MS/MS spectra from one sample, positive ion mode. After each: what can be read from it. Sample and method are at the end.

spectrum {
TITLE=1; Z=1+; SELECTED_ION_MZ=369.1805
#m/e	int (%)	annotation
94.0566	4
115.0536	6	C9H7+
124.0381	4
132.0443	17	C8H6NO+
132.0806	35	C9H10N+
142.0657	16	C10H8N+
160.0757	100	C10H10NO+
178.0873	5
199.0897	4
}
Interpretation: Ion C21H25N2O4+, likely [M+H]+ of C21H24N2O4; structure open.

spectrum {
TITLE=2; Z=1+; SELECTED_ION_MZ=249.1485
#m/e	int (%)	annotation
111.0807	13	C7H11O+
161.0961	12	C11H13O+ (C4H8O2 lost)
175.0751	8	C11H11O2+ (C4H10O lost)
185.1318	17	C14H17+ (CH2O2 + H2O lost)
213.1279	32	C15H17O+ (2 H2O lost)
231.1379	100	C15H19O2+ (H2O lost)
249.1480	15	C15H21O3+ precursor
}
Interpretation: Composition C15H21O3+; not identified further.

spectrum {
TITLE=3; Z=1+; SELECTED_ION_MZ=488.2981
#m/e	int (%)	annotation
125.9210	20
139.0619	22
299.2581	100	C18H35O3+
304.2466	22
346.2241	24
}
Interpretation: Composition C21H47NO9P+; not identified further. This ion alone may not settle the call.

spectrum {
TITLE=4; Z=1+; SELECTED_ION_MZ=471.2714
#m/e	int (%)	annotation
57.0337	4
57.0702	12	C4H9+
69.0699	6	C5H9+
71.0856	12	C5H11+
81.0700	10	C6H9+
83.0854	7	C6H11+
85.1012	7	C6H13+
95.0856	12	C7H11+
97.1013	5	C7H13+
98.9842	7	H4O4P+
109.1012	7	C8H13+
111.1168	5	C8H15+
123.1171	3
137.1324	3
155.0105	16	C3H8O5P+
173.0206	5	C3H10O6P+
299.2580	100	C18H35O3+
}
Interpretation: Lipid LPG 15:0 (C21H43O9P, [M+H]+); chains and positions are not fixed.

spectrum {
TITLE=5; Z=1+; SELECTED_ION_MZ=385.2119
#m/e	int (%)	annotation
56.0497	22	C3H6N+
70.0653	11	C4H8N+
95.8780	5
110.0964	32	C7H12N+
111.0998	8
145.0838	7
160.0757	100	C10H10NO+
161.0794	85
171.1019	8	C9H15O3+
215.1177	9	C13H15N2O+
216.1207	8
226.1458	6
227.1474	10
268.1515	6
269.1645	5	C17H21N2O+
270.1685	28
354.1879	21
}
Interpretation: Composition C22H29N2O4+; not identified further.

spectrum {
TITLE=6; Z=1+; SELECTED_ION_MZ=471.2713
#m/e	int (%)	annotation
57.0337	2
57.0702	14	C4H9+
69.0699	6	C5H9+
71.0855	10	C5H11+
81.0697	7	C6H9+
83.0855	3
85.1011	10	C6H13+
95.0858	10	C7H11+
97.1010	5	C7H13+
98.9840	8	H4O4P+
109.1011	7	C8H13+
111.1167	5	C8H15+
123.1165	3
155.0098	13	C3H8O5P+
173.0206	3
299.2578	100	C18H35O3+
299.2962	3
}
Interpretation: Lipid LPG 15:0 (C21H43O9P, [M+H]+); chains and positions are not fixed.

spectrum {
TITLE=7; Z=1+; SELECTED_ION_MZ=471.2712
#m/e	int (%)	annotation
57.0339	5	C3H5O+
57.0701	17	C4H9+
67.0543	2
69.0701	8	C5H9+
71.0856	10	C5H11+
81.0700	8	C6H9+
83.0855	7	C6H11+
85.1013	8	C6H13+
95.0857	13	C7H11+
97.1011	6	C7H13+
98.9842	7	H4O4P+
109.1009	6	C8H13+
111.1168	5	C8H15+
123.1167	4
155.0101	13	C3H8O5P+
173.0208	5	C3H10O6P+
299.2579	100	C18H35O3+
}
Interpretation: Lipid LPG 15:0 (C21H43O9P, [M+H]+); chains and positions are not fixed.

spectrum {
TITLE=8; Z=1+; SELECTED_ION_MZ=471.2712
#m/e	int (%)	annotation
57.0336	2
57.0701	12	C4H9+
67.0542	2
69.0698	7	C5H9+
71.0855	12	C5H11+
81.0697	5	C6H9+
83.0852	3
85.1011	8	C6H13+
95.0852	9	C7H11+
97.1012	5	C7H13+
98.9842	6	H4O4P+
109.1009	7	C8H13+
123.1162	5	C9H15+
155.0101	13	C3H8O5P+
173.0215	3
299.2579	100	C18H35O3+
299.2972	2
}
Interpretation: Lipid LPG 15:0 (C21H43O9P, [M+H]+); chains and positions are not fixed.

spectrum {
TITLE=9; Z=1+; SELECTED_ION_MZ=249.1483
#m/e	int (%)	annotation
72.9917	10	C2HO3+
161.0960	14	C11H13O+ (C4H8O2 lost)
167.9306	11
172.9140	9
175.0757	11	C11H11O2+ (C4H10O lost)
213.1271	38	C15H17O+ (2 H2O lost)
218.1401	23
231.1382	100	C15H19O2+ (H2O lost)
249.1483	23	C15H21O3+ precursor
}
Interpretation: Ion C15H21O3+, likely [M+H]+ of C15H20O3; structure open.
Structure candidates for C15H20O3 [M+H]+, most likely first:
- Pterosin A, Cc1cc2c(c(C)c1CCO)C(=O)C(C)(CO)C2 (0.12)
- something else (0.88)

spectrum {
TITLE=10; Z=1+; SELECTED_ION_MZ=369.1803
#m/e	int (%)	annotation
69.9882	6
115.0541	6	C9H7+
132.0445	9	C8H6NO+
132.0804	47	C9H10N+
142.0659	9	C10H8N+
160.0757	100	C10H10NO+
}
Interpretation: Ion C21H25N2O4+, likely [M+H]+ of C21H24N2O4; structure open.

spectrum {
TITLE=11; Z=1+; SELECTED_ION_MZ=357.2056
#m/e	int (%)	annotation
61.9620	9
81.0697	16	C6H9+
123.1170	100	C9H15+
133.0107	9
143.0853	38	C11H11+
171.0802	38	C12H11O+
189.0902	40	C12H13O2+
234.0218	9
}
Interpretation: Composition C22H29O4+; not identified further.
Structure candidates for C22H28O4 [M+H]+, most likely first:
- CCC(C)C=C(C)C=CC(=O)OC1C=CC2=CC(=O)C(O)=CC2(C)C1C (0.34)
- something else (0.66)

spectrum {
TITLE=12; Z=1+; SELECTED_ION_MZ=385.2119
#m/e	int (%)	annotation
56.0497	15	C3H6N+
57.0532	3
70.0652	24	C4H8N+
71.0684	4
108.0806	7	C7H10N+
110.0963	26	C7H12N+
111.0997	11
129.0549	2
132.0444	2
132.0810	8	C9H10N+
133.0847	3
144.0804	8	C10H10N+
145.0841	4
158.0600	4	C10H8NO+
160.0756	100	C10H10NO+
161.0790	80
171.1011	7	C9H15O3+
172.1050	5
194.1182	3
213.1024	2
214.1050	4
215.1181	11	C13H15N2O+
216.1210	17
226.1430	9	C12H20NO3+
227.1469	10
266.1369	7
268.1523	8
269.1650	7	C17H21N2O+
270.1682	34
354.1880	21
}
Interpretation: Composition C22H29N2O4+; not identified further.

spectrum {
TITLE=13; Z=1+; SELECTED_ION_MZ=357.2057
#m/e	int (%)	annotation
53.9494	9
77.9101	10
81.0700	73	C6H9+
123.1167	100	C9H15+
143.0853	69	C11H11+
171.0805	21	C12H11O+
174.0681	19	C11H10O2+•
189.0900	15	C12H13O2+
261.9826	11
}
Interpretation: Composition C22H29O4+; not identified further.
Structure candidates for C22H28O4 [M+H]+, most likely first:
- CCC(C)C=C(C)C=CC(=O)OC1C=CC2=CC(=O)C(O)=CC2(C)C1C (0.34)
- something else (0.66)

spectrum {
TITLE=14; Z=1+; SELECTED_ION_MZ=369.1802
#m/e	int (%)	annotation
67.0135	3
67.0542	5	C5H7+
69.0698	4
81.0333	5	C5H5O+
81.0700	7	C6H9+
83.9135	3
105.0698	4	C8H9+
108.0805	4
124.0387	10	C6H6NO2+
132.0441	4	C8H6NO+
132.0801	22	C9H10N+
142.0654	5	C10H8N+
160.0757	100	C10H10NO+
178.0867	4	C10H12NO2+
187.0870	5	C11H11N2O+
265.8246	3
}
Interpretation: Ion C21H25N2O4+, likely [M+H]+ of C21H24N2O4; structure open.

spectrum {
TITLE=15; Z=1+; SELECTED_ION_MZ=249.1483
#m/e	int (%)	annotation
81.0701	17	C6H9+
95.0854	14	C7H11+
111.0803	73	C7H11O+
185.1322	34	C14H17+ (CH2O2 + H2O lost)
203.1420	28	C14H19O+ (CH2O2 lost)
231.1375	91	C15H19O2+ (H2O lost)
249.1474	100	C15H21O3+ precursor
}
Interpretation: Composition C15H21O3+; not identified further.

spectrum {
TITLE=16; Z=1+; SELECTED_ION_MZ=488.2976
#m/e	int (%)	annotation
102.9648	41
260.2408	46
299.2579	100	C18H35O3+
304.2531	58
}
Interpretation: Composition C21H47NO9P+; not identified further. This ion alone may not settle the call.

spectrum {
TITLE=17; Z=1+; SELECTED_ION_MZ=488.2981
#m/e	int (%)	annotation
57.0700	100	C4H9+
95.0336	93	C2H7O4+
154.0216	98
154.9346	89
}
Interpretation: Composition C21H47NO9P+; not identified further. This ion alone may not settle the call.

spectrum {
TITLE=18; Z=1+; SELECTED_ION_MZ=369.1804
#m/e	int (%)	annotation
67.0544	5	C5H7+
97.8597	4
102.0645	4
105.0704	6	C8H9+
108.0808	6	C7H10N+
112.0256	5
115.0544	6	C9H7+
118.0648	9	C8H8N+
124.0398	5	C6H6NO2+
132.0439	9	C8H6NO+
132.0807	39	C9H10N+
142.0650	10	C10H8N+
160.0757	100	C10H10NO+
177.1455	5
243.0306	5
}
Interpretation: Ion C21H25N2O4+, likely [M+H]+ of C21H24N2O4; structure open. Class: Indolizidines.
